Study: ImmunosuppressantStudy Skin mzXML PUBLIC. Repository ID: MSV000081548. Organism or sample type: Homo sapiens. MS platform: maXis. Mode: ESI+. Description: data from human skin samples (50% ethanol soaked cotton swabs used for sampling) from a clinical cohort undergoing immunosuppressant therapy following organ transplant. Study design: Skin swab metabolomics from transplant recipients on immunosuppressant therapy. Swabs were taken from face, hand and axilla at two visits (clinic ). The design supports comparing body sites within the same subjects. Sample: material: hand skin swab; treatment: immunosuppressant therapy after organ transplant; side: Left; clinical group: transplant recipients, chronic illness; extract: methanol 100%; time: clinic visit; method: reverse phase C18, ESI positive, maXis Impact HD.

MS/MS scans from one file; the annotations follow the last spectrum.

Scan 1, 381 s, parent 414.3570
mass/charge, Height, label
414.3601, 116, C24H48NO4+ precursor
371.1799, 44, 
361.1883, 51, 
359.2871, 47, 
356.3075, 44, 
309.2772, 394, C20H37O2+ (C4H11NO2 lost)
298.2837, 166, 
297.2792, 999, C19H37O2+ (C5H11NO2 lost)
296.2664, 81, 
295.2621, 282, C19H35O2+ (C5H13NO2 lost)
295.1220, 43, 
284.1283, 47, 
281.2451, 59, 
250.0067, 43, 
218.0789, 47, 
212.1382, 48, 
163.1310, 44, 
157.1036, 55, 
149.1301, 44, 
135.1291, 51, 
132.0989, 82, 
125.0952, 77, C8H13O+
125.0729, 47, 
111.1188, 47, 
109.1003, 51, C8H13+
107.0849, 45, C8H11+
101.0718, 55, 
83.0899, 47, 
Scan 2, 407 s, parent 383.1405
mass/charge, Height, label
383.1376, 58, C22H24O4P+ precursor
329.0840, 64, 
328.0788, 93, 
327.0782, 999, C18H16O4P+ (C4H8 lost)
325.3233, 43, 
323.1503, 43, 
316.1860, 55, 
300.1137, 42, 
297.2777, 46, 
251.0496, 103, 
234.0374, 53, 
233.0374, 101, 
215.0261, 64, 
212.9307, 42, 
153.0695, 68, C12H9+
152.0606, 85, 
136.1171, 42, 
107.0849, 43, C8H11+
Scan 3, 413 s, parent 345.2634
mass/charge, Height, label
327.2507, 54, 
240.2257, 72, 
203.1550, 61, 
202.1530, 176, 
201.1483, 999, C11H21O3+ (C8H16O2 lost)
163.1345, 44, 
146.1249, 79, 
145.1229, 144, C8H17O2+
127.1110, 253, C8H15O+
117.1103, 40, 
109.1025, 115, 
95.0826, 45, 
92.0566, 56, 
89.0574, 68, 
Scan 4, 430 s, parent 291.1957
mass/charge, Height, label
173.0862, 52, 
163.0680, 46, 
162.0631, 104, 
161.0606, 999, C10H9O2+ from *C(=O)C=Cc1ccc(OC)cc1
161.0224, 42, 
134.0687, 88, 
133.0641, 758, C9H9O+ from *C=Cc1ccc(OC)cc1
125.0417, 46, 
118.0427, 100, 
106.0713, 42, 
105.0708, 44, 
103.0515, 41, 
Scan 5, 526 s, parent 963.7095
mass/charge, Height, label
495.3554, 45, 
494.3525, 259, 
493.3495, 999, 
349.2350, 122, C19H34NaO4+
327.2526, 102, 
Scan 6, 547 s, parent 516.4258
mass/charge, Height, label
356.2871, 233, 
355.2842, 999, C21H39O4+ (C8H19NO2 lost)
328.2566, 106, 
327.2534, 541, C19H35O4+ (C10H23NO2 lost)
155.1437, 173, C10H19O+
127.1120, 348, C8H15O+
109.1008, 89, C8H13+
95.0850, 59, C7H11+

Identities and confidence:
1 (414.3570): Ion formula C24H48NO4+; adduct and structure open.
2 (383.1405): Ion C22H24O4P+, likely [M+H]+ of C22H23O4P; structure open.
Structure candidates for C22H23O4P [M+H]+, most likely first: (2-tert-butylphenyl) diphenyl phosphate, CC(C)(C)c1ccccc1OP(=O)(Oc1ccccc1)Oc1ccccc1, p=0.33 | (4-tert-butylphenyl) diphenyl phosphate, CC(C)(C)c1ccc(OP(=O)(Oc2ccccc2)Oc2ccccc2)cc1, p=0.14 | (4-butan-2-ylphenyl) diphenyl phosphate, CCC(C)c1ccc(OP(=O)(Oc2ccccc2)Oc2ccccc2)cc1, p=0.06 | bis(2-ethylphenyl) phenyl phosphate, CCc1ccccc1OP(=O)(Oc1ccccc1)Oc1ccccc1CC, p=0.03 | something else, p=0.44
3 (345.2634): Ion formula C19H37O5+; adduct and structure open. This ion alone may not settle the call.
4 (291.1957): Neutral formula C18H26O3 ([M+H]+); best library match Octinoxate, SMILES CCCCC(CC)COC(=O)C=Cc1ccc(OC)cc1.
5 (963.7095): Ion formula C54H100NaO12+; adduct and structure open. Class: Glycerolipids.
6 (516.4258): Ion C29H58NO6+, likely [M+NH4]+ of C29H54O6; structure open. Class: Glycerolipids.
